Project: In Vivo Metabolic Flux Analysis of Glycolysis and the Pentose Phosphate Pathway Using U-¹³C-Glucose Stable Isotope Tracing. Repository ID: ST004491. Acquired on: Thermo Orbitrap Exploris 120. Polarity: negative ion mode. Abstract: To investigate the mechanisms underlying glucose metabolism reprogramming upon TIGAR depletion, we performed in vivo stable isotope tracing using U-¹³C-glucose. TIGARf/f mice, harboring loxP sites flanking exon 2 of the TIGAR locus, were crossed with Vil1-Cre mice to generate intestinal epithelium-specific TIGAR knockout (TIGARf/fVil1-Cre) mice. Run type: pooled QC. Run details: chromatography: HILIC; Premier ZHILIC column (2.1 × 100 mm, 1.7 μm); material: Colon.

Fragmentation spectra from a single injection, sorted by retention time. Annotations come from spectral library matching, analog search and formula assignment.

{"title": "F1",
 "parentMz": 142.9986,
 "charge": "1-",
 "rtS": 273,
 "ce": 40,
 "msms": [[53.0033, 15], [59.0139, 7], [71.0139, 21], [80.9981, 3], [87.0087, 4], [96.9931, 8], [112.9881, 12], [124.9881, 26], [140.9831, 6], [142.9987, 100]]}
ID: Ion formula C5H3O5-; adduct and structure open.
Peak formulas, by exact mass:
53.0033 C3HO- (C2H2O4 lost)
59.0139 C2H3O2- (C3O3 lost)
71.0139 C3H3O2- (C2O3 lost)
80.9981 C4HO2- (CH2O3 lost)
87.0087 C3H3O3- (C2O2 lost)
96.9931 C4HO3- (CH2O2 lost)
112.9881 C4HO4- (CH2O lost)
142.9987 C5H3O5- (precursor)

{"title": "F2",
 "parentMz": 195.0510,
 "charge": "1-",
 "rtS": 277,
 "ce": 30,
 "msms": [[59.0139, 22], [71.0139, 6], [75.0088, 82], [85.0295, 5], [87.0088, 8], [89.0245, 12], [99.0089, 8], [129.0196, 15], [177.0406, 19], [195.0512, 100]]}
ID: Tentative: Gluconic acid (C6H12O7, [M-H]-), O=C(O)C(O)C(O)C(O)C(O)CO, or a close isomer.
Peak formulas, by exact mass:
59.0139 C2H3O2-
71.0139 C3H3O2-
75.0088 C2H3O3-
85.0295 C4H5O2-
87.0088 C3H3O3-
89.0245 C3H5O3-
99.0089 C4H3O3- (C2H8O4 lost)
129.0196 C5H5O4- (CH6O3 lost)
177.0406 C6H9O6- (H2O lost)
195.0512 C6H11O7- (precursor)

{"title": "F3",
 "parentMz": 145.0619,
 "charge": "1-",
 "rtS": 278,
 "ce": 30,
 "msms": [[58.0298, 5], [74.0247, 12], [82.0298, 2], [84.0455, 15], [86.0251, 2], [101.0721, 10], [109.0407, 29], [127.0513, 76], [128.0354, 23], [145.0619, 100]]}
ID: Glutamine, C5H10N2O3, [M-H]-, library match (level 2). SMILES NC(=O)CCC(N)C(=O)O Ambiguous: Ala-gly (CC(N)C(=O)NCC(=O)O) fits too.
Peak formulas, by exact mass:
74.0247 C2H4NO2- (C3H5NO lost)
84.0455 C4H6NO- (CH3NO2 lost)
101.0721 C4H9N2O- (CO2 lost)
109.0407 C5H5N2O- (2 H2O lost)
127.0513 C5H7N2O2- (H2O lost)
128.0354 C5H6NO3- (NH3 lost)
145.0619 C5H9N2O3- (precursor)

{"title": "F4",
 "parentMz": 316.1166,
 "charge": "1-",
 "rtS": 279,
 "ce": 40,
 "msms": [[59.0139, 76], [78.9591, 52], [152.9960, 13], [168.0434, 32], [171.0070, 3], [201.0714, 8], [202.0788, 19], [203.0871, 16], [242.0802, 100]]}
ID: [M+CH3COO]- of C8H20NO6P: Glycero-3-phosphocholine, C[N+](C)(C)CCOP(=O)([O-])OCC(O)CO.
Structure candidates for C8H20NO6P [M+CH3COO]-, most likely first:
Glycero-3-phosphocholine, C[N+](C)(C)CCOP(=O)([O-])OCC(O)CO, p=0.98
something else, p=0.02
Peak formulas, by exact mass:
59.0139 C2H3O2-
78.9591 O3P- metaphosphate
152.9960 C3H6O5P- glycerophosphate minus water
168.0434 C4H11NO4P-
242.0802 C7H17NO6P- from *[N+](C)(C)CCOP(=O)([O-])OCC(O)CO

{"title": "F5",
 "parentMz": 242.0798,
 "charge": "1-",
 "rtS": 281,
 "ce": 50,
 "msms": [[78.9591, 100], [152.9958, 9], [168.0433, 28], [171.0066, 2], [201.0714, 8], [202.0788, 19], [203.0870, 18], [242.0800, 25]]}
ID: Ion formula C7H17NO6P-; adduct and structure open.
Peak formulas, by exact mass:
78.9591 O3P-
152.9958 C3H6O5P- (C4H11NO lost)
168.0433 C4H11NO4P- (C3H6O2 lost)
242.0800 C7H17NO6P- (precursor)

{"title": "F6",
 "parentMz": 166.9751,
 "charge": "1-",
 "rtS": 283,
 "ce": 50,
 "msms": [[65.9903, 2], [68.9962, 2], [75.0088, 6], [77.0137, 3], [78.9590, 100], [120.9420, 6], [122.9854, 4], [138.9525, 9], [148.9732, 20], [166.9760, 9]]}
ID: Ion C3H4O6P-, likely [M-H]- of C3H5O6P; structure open.
Structure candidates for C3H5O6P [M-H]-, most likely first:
Phosphoenolpyruvate, C=C(OP(=O)(O)O)C(=O)O, p=0.15
phosphono 2-oxopropanoate, CC(=O)C(=O)OP(=O)(O)O, p=0.05
phosphono prop-2-eneperoxoate, C=CC(=O)OOP(=O)(O)O, p=0.04
something else, p=0.76
Peak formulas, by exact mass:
75.0088 C2H3O3- (CHO3P lost)
78.9590 O3P- (C3H4O3 lost)
166.9760 C3H4O6P- (precursor)

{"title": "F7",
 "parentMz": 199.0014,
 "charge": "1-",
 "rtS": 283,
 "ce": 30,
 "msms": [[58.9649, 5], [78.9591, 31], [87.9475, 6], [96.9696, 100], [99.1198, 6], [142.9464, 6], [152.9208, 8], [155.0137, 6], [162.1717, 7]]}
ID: Ion formula C4H8O7P-; adduct and structure open.
Peak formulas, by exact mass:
78.9591 O3P-
96.9696 H2O4P-

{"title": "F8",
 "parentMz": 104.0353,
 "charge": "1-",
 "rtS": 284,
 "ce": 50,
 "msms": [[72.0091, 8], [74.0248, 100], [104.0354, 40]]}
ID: [M-H]- of C3H7NO3: SERINE, NC(CO)C(=O)O.
Structure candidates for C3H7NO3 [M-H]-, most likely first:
SERINE, NC(CO)C(=O)O, p=0.91
something else, p=0.09
Peak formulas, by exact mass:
72.0091 C2H2NO2- (CH4O lost)
74.0248 C2H4NO2- glycinate
104.0354 C3H6NO3- (precursor)

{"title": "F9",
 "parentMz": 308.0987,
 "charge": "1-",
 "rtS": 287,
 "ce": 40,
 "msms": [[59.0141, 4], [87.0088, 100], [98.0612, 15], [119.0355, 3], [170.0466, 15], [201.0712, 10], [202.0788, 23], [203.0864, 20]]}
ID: Tentative: N-acetylneuraminate (C11H19NO9, [M-H]-), C1(C(O)C(O)CO)OC(O)(C(=O)O)CC(O)C1NC(C)=O, or a close isomer. Could also be Aceneuramic acid (CC(=O)NC(C(O)CC(=O)C(=O)O)C(O)C(O)C(O)CO).
Peak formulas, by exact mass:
59.0141 C2H3O2-
87.0088 C3H3O3-
98.0612 C5H8NO-
119.0355 C4H7O4-
170.0466 C7H8NO4-

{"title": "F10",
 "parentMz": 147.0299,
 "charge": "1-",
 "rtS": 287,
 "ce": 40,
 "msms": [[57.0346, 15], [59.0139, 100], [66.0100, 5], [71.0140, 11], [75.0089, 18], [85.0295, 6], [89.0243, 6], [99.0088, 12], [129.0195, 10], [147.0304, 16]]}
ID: Ion formula C5H7O5-; adduct and structure open.
Peak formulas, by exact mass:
57.0346 C3H5O- (C2H2O4 lost)
59.0139 C2H3O2- (C3H4O3 lost)
71.0140 C3H3O2- (C2H4O3 lost)
75.0089 C2H3O3- (C3H4O2 lost)
85.0295 C4H5O2- (CH2O3 lost)
89.0243 C3H5O3- (C2H2O2 lost)
99.0088 C4H3O3- (CH4O2 lost)
129.0195 C5H5O4- (H2O lost)
147.0304 C5H7O5- (precursor)

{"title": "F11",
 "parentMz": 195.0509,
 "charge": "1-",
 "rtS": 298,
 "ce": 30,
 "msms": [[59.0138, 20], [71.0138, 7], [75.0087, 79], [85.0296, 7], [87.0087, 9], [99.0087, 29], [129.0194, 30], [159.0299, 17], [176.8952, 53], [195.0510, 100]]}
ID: Tentative: Gluconic acid (C6H12O7, [M-H]-), O=C(O)C(O)C(O)C(O)C(O)CO, or a close isomer.
Peak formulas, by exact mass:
59.0138 C2H3O2-
71.0138 C3H3O2-
75.0087 C2H3O3-
85.0296 C4H5O2-
87.0087 C3H3O3-
99.0087 C4H3O3- (C2H8O4 lost)
129.0194 C5H5O4- (CH6O3 lost)
159.0299 C6H7O5- (2 H2O lost)
195.0510 C6H11O7- (precursor)

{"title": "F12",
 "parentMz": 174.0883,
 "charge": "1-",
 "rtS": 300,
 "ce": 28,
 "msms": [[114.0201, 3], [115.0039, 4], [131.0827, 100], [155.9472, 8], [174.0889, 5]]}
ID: Ion C6H12N3O3-, likely [M-H]- of C6H13N3O3; structure open.
Structure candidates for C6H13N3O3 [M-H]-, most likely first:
Citrulline, NC(=O)NCCCC(N)C(=O)O, p=0.16
5-amino-2-(carbamoylamino)pentanoic acid, NCCCC(NC(N)=O)C(=O)O, p=0.04
something else, p=0.80
Peak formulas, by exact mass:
131.0827 C5H11N2O2- (HNCO lost)
174.0889 C6H12N3O3- (precursor)

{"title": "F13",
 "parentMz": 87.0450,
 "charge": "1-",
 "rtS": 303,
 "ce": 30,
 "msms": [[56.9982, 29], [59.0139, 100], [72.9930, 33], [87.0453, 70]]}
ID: Ion C4H7O2-, likely [M-H]- of C4H8O2; structure open.
Structure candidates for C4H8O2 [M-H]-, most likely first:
butyrate, CCCC(=O)O, p=0.21
isobutanoate, CC(C)C(=O)O, p=0.11
Ethyl acetate, CCOC(C)=O, p=0.03
something else, p=0.65
Peak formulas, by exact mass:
56.9982 C2HO2- (C2H6 lost)
59.0139 C2H3O2- (C2H4 lost)
87.0453 C4H7O2- (precursor)

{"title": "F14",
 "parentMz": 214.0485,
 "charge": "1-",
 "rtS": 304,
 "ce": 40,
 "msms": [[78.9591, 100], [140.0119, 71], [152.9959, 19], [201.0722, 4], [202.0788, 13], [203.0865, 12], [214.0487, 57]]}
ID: Ion formula C5H13NO6P-; adduct and structure open.
Peak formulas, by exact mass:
78.9591 O3P-
140.0119 C2H7NO4P- (C3H6O2 lost)
152.9959 C3H6O5P- (C2H7NO lost)
214.0487 C5H13NO6P- (precursor)

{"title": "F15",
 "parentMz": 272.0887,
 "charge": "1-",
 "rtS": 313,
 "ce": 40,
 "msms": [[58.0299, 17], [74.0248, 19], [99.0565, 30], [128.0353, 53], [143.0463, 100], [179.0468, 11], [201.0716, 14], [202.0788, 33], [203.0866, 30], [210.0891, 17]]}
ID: Ion formula C10H14N3O6-; adduct and structure open. Class: Carboxylic acids and derivatives.
Peak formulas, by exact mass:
58.0299 C2H4NO-
74.0248 C2H4NO2-
99.0565 C4H7N2O-
128.0353 C5H6NO3-
143.0463 C5H7N2O3-
179.0468 C8H7N2O3- (C2H7NO3 lost)
210.0891 C9H12N3O3- (CH2O3 lost)

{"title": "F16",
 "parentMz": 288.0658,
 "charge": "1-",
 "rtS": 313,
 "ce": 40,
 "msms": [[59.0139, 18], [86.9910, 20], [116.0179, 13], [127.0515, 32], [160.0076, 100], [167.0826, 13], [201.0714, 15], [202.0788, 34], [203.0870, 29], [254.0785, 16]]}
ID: Ion formula C10H14N3O5S-; adduct and structure open. Class: Carboxylic acids and derivatives.
Peak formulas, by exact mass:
59.0139 C2H3O2-
86.9910 C3H3OS-
116.0179 C4H6NOS-
127.0515 C5H7N2O2-
160.0076 C5H6NO3S-
167.0826 C8H11N2O2-
254.0785 C10H12N3O5- (H2S lost)

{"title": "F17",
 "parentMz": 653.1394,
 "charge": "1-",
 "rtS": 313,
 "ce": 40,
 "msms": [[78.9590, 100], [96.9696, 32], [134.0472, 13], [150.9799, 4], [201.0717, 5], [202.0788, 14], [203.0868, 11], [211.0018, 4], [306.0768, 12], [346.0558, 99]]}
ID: No confident match or formula.

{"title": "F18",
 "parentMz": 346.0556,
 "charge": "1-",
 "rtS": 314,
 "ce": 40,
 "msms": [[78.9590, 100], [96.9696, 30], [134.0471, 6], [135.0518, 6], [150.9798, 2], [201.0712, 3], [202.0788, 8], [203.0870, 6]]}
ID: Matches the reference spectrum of adenosine 5'-monophosphate. Formula C10H14N5O7P, ion [M-H]-, structure Nc1ncnc2c1ncn2C1OC(COP(=O)(O)O)C(O)C1O. The isomer 3'-AMP (Nc1ncnc2c1ncn2C1OC(CO)C(OP(=O)(O)O)C1O) fits about as well. May be an in-source fragment of F17.
Peak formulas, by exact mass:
78.9590 O3P-
96.9696 H2O4P-
134.0471 C5H4N5-
150.9798 C3H4O5P-

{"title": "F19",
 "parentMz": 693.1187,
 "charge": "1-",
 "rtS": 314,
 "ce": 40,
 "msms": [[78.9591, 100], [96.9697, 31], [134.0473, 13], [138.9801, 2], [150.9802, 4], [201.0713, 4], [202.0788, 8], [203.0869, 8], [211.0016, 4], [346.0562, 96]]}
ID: Ion formula C20H27N10O14P2-; adduct and structure open.
Peak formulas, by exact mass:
78.9591 O3P-
96.9697 H2O4P-
134.0473 C5H4N5-
150.9802 C3H4O5P-

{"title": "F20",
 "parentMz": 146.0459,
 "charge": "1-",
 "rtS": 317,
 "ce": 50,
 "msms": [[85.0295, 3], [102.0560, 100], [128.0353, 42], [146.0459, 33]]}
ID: Ion formula C5H8NO4-; adduct and structure open. Class: Carboxylic acids and derivatives. May be an in-source fragment.
Peak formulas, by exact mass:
102.0560 C4H8NO2- (CO2 lost)
128.0353 C5H6NO3- (H2O lost)
146.0459 C5H8NO4- (precursor)
